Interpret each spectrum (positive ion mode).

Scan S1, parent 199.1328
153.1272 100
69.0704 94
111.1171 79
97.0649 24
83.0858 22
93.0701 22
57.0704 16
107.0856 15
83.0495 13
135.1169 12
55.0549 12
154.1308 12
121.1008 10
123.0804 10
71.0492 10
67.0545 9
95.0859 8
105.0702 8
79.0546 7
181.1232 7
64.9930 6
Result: Level 3: related to the [M+H-H2O]+ ion of 10-Hydroxydecanoic acid, O=C(O)CCCCCCCCCO, with +CO (+27.9949 Da). Ion formula C11H19O3+. The formula is firmer than the structure. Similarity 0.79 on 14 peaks. Retention time: 16.3 min.
Peak assignments: m/z 55.0549 C4H7+ | m/z 57.0704 C4H9+ | m/z 67.0545 C5H7+ | m/z 69.0704 C5H9+ | m/z 71.0492 C4H7O+ | m/z 79.0546 C6H7+ | m/z 83.0495 C5H7O+ | m/z 83.0858 C6H11+ | m/z 93.0701 C7H9+ | m/z 95.0859 C7H11+ | m/z 97.0649 C6H9O+ | m/z 107.0856 C8H11+ (C3H8O3 lost) | m/z 111.1171 C8H15+ (C3H4O3 lost) | m/z 123.0804 C8H11O+ (C3H8O2 lost) | m/z 135.1169 C10H15+ (CH2O2 + H2O lost) | m/z 153.1272 C10H17O+ (CH2O2 lost) | m/z 181.1232 C11H17O2+ (H2O lost)

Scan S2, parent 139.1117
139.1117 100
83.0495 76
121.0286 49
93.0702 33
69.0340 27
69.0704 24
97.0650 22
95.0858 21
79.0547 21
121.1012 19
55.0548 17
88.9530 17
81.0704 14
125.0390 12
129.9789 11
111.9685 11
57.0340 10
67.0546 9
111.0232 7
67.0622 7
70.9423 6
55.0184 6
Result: Composition C9H15O+; not identified further. Retention time: 16.5 min.
Peak assignments: m/z 55.0184 C3H3O+ (C6H12 lost) | m/z 55.0548 C4H7+ (C5H8O lost) | m/z 57.0340 C3H5O+ (C6H10 lost) | m/z 67.0546 C5H7+ (C4H8O lost) | m/z 69.0340 C4H5O+ (C5H10 lost) | m/z 69.0704 C5H9+ (C4H6O lost) | m/z 79.0547 C6H7+ (C3H8O lost) | m/z 81.0704 C6H9+ (C3H6O lost) | m/z 83.0495 C5H7O+ (C4H8 lost) | m/z 93.0702 C7H9+ (C2H6O lost) | m/z 95.0858 C7H11+ (C2H4O lost) | m/z 97.0650 C6H9O+ (C3H6 lost) | m/z 121.1012 C9H13+ (H2O lost) | m/z 139.1117 C9H15O+ precursor

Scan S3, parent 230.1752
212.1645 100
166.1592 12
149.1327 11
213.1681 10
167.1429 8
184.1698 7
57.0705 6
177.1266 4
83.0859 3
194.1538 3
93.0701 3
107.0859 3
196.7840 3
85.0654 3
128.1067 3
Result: C12H24NO3+; most likely C12H23NO3 as [M+H]+. No structure assigned. Likely class: Fatty Acyls. Retention time: 16.3 min.
Peak assignments: m/z 57.0705 C4H9+ | m/z 149.1327 C11H17+ (CH7NO3 lost) | m/z 166.1592 C11H20N+ (CH2O2 + H2O lost) | m/z 167.1429 C11H19O+ (CH5NO2 lost) | m/z 184.1698 C11H22NO+ (CH2O2 lost) | m/z 212.1645 C12H22NO2+ (H2O lost)
Ranked candidates for C12H23NO3 [M+H]+: 12-amino-12-oxododecanoic acid, NC(=O)CCCCCCCCCCC(=O)O (in silico), p=21% | other, p=79%

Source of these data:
Species: Pavona decussata
Mass spectrometer: ThermoTM Q-ExactiveTM mass spectrometer
Preparation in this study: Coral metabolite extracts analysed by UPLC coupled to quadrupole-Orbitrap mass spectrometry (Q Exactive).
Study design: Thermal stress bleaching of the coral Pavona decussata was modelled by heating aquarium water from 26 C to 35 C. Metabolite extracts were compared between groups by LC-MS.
This injection: material: coral
Dataset: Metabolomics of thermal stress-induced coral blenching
